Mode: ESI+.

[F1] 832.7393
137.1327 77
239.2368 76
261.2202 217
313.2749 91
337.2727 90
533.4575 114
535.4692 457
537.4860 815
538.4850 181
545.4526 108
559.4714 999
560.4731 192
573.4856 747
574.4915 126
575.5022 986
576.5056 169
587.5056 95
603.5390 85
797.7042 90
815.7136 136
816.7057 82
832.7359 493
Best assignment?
[M+NH4]+ of TG 49:3, C52H94O6 (rule-based lipid annotation). Sum composition; the individual chains are not resolved.
Assigned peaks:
832.7359 C52H98NO6+ precursor
816.7057 C51H94NO6+
815.7136 C52H95O6+
797.7042 C52H93O5+
575.5022 C37H67O4+
573.4856 C37H65O4+
559.4714 C36H63O4+
537.4860 C34H65O4+
535.4692 C34H63O4+
533.4575 C34H61O4+
337.2727 C21H37O3+
261.2202 C18H29O+
239.2368 C16H31O+
137.1327 C10H17+

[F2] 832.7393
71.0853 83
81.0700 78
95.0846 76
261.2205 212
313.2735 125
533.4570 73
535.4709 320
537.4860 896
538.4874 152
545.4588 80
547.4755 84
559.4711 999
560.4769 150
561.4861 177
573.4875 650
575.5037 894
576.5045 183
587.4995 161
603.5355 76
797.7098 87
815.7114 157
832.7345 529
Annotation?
[M+NH4]+ of TG 49:3, C52H94O6 (rule-based lipid annotation). Only the total of carbons and double bonds is known.
Assigned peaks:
832.7345 C52H98NO6+ precursor
815.7114 C52H95O6+
603.5355 C39H71O4+
575.5037 C37H67O4+
573.4875 C37H65O4+
561.4861 C36H65O4+
559.4711 C36H63O4+
537.4860 C34H65O4+
535.4709 C34H63O4+
533.4570 C34H61O4+
313.2735 C19H37O3+
261.2205 C18H29O+
95.0846 C7H11+
81.0700 C6H9+
71.0853 C5H11+

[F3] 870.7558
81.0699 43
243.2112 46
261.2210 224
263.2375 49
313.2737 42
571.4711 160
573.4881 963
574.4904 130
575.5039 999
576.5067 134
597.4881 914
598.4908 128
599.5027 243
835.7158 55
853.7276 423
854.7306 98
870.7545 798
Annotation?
[M+NH4]+ of TG 52:5, C55H96O6 (rule-based lipid annotation).
Assigned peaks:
870.7545 C55H100NO6+ precursor
853.7276 C55H97O6+
835.7158 C55H95O5+
599.5027 C39H67O4+
597.4881 C39H65O4+
575.5039 C37H67O4+
573.4881 C37H65O4+
571.4711 C37H63O4+
313.2737 C19H37O3+
263.2375 C18H31O+
261.2210 C18H29O+
243.2112 C18H27+
81.0699 C6H9+

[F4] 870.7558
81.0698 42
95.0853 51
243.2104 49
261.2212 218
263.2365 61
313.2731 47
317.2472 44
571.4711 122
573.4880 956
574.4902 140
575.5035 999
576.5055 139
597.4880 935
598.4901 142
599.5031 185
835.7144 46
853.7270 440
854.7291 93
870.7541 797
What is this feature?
triacylglycerol; TG 52:5; C55H96O6; [M+NH4]+. Only the total of carbons and double bonds is known.
Assigned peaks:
870.7541 C55H100NO6+ precursor
853.7270 C55H97O6+
835.7144 C55H95O5+
599.5031 C39H67O4+
597.4880 C39H65O4+
575.5035 C37H67O4+
573.4880 C37H65O4+
571.4711 C37H63O4+
317.2472 C21H33O2+
313.2731 C19H37O3+
263.2365 C18H31O+
261.2212 C18H29O+
243.2104 C18H27+
95.0853 C7H11+
81.0698 C6H9+

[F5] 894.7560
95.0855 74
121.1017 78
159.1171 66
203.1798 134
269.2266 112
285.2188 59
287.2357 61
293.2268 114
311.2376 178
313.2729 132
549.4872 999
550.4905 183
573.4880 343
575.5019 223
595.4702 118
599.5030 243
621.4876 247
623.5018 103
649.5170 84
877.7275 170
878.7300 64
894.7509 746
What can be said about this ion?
[M+NH4]+ of TG 54:7, C57H96O6 (rule-based lipid annotation).
Assigned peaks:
894.7509 C57H100NO6+ precursor
877.7275 C57H97O6+
649.5170 C43H69O4+
623.5018 C41H67O4+
621.4876 C41H65O4+
599.5030 C39H67O4+
595.4702 C39H63O4+
575.5019 C37H67O4+
573.4880 C37H65O4+
549.4872 C35H65O4+
313.2729 C19H37O3+
311.2376 C22H31O+
293.2268 C22H29+
287.2357 C20H31O+
269.2266 C20H29+
203.1798 C15H23+
159.1171 C12H15+
121.1017 C9H13+
95.0855 C7H11+

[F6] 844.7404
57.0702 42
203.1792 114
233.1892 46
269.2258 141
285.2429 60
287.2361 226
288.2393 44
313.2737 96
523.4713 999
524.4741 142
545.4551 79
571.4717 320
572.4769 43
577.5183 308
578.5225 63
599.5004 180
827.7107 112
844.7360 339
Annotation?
[M+NH4]+ of TG 50:4, C53H94O6 (rule-based lipid annotation).
Assigned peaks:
844.7360 C53H98NO6+ precursor
827.7107 C53H95O6+
599.5004 C39H67O4+
577.5183 C37H69O4+
571.4717 C37H63O4+
545.4551 C35H61O4+
523.4713 C33H63O4+
313.2737 C19H37O3+
287.2361 C20H31O+
285.2429 C17H33O3+
269.2258 C20H29+
233.1892 C16H25O+
203.1792 C15H23+
57.0702 C4H9+

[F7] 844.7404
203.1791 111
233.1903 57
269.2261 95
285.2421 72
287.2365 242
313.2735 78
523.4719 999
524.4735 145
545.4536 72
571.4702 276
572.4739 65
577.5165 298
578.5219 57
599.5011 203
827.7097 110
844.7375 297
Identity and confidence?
Level 3: TG 50:4 | C53H94O6 | [M+NH4]+. Sum composition; the individual chains are not resolved.
Assigned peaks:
844.7375 C53H98NO6+ precursor
827.7097 C53H95O6+
599.5011 C39H67O4+
577.5165 C37H69O4+
571.4702 C37H63O4+
545.4536 C35H61O4+
523.4719 C33H63O4+
313.2735 C19H37O3+
287.2365 C20H31O+
285.2421 C17H33O3+
269.2261 C20H29+
233.1903 C16H25O+
203.1791 C15H23+

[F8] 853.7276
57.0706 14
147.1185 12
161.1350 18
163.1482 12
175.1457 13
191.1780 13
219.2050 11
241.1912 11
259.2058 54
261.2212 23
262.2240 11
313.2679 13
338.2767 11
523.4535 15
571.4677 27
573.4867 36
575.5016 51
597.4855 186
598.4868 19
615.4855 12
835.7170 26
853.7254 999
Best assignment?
C55H97O6+; most likely C55H96O6 as [M+H]+. No structure assigned. Likely class: Glycerolipids. (p = 0.97).
Assigned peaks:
853.7254 C55H97O6+ precursor
835.7170 C55H95O5+
597.4855 C39H65O4+
575.5016 C37H67O4+
573.4867 C37H65O4+
261.2212 C18H29O+
259.2058 C18H27O+
163.1482 C12H19+
57.0706 C4H9+

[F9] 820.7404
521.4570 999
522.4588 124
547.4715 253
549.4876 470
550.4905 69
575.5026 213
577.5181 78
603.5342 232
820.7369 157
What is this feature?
triacylglycerol; TG 48:2; C51H94O6; [M+NH4]+. Sum composition; the individual chains are not resolved.
Assigned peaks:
820.7369 C51H98NO6+ precursor
603.5342 C39H71O4+
577.5181 C37H69O4+
575.5026 C37H67O4+
549.4876 C35H65O4+
547.4715 C35H63O4+
521.4570 C33H61O4+

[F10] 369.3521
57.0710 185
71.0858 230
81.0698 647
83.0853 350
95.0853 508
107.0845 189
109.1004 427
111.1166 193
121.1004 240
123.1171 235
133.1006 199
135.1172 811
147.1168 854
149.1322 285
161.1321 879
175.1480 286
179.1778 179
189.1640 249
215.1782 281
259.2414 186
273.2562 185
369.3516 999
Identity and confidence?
Composition C27H45+; not identified further. Likely class: Steroids and steroid derivatives. (p = 1.00).
Assigned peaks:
369.3516 C27H45+ precursor
273.2562 C20H33+
259.2414 C19H31+
215.1782 C16H23+
189.1640 C14H21+
175.1480 C13H19+
161.1321 C12H17+
149.1322 C11H17+
147.1168 C11H15+
135.1172 C10H15+
133.1006 C10H13+
123.1171 C9H15+
121.1004 C9H13+
111.1166 C8H15+
109.1004 C8H13+
107.0845 C8H11+
95.0853 C7H11+
83.0853 C6H11+
81.0698 C6H9+
71.0858 C5H11+

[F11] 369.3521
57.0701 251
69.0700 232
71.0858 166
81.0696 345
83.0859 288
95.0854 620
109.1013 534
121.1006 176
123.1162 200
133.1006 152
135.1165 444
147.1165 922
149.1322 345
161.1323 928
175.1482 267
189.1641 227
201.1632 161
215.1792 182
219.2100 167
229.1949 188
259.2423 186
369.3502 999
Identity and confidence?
Composition C27H45+; not identified further. Likely class: Steroids and steroid derivatives. (p = 1.00).
Assigned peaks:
369.3502 C27H45+ precursor
259.2423 C19H31+
229.1949 C17H25+
219.2100 C16H27+
215.1792 C16H23+
201.1632 C15H21+
189.1641 C14H21+
175.1482 C13H19+
161.1323 C12H17+
149.1322 C11H17+
147.1165 C11H15+
135.1165 C10H15+
133.1006 C10H13+
123.1162 C9H15+
121.1006 C9H13+
109.1013 C8H13+
95.0854 C7H11+
83.0859 C6H11+
81.0696 C6H9+
71.0858 C5H11+
69.0700 C5H9+
57.0701 C4H9+

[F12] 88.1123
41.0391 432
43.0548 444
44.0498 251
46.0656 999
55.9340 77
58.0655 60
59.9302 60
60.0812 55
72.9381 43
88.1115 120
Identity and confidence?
Ion formula probably C5H14N+. Likely class: Organonitrogen compounds. (p = 0.89).
Assigned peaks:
88.1115 C5H14N+ precursor
60.0812 C3H10N+
58.0655 C3H8N+
46.0656 C2H8N+
44.0498 C2H6N+
43.0548 C3H7+
41.0391 C3H5+

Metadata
Species: Homo sapiens
MS platform: 6545 Q-TOF LC/MS
Dose: 10 uL injection
Project: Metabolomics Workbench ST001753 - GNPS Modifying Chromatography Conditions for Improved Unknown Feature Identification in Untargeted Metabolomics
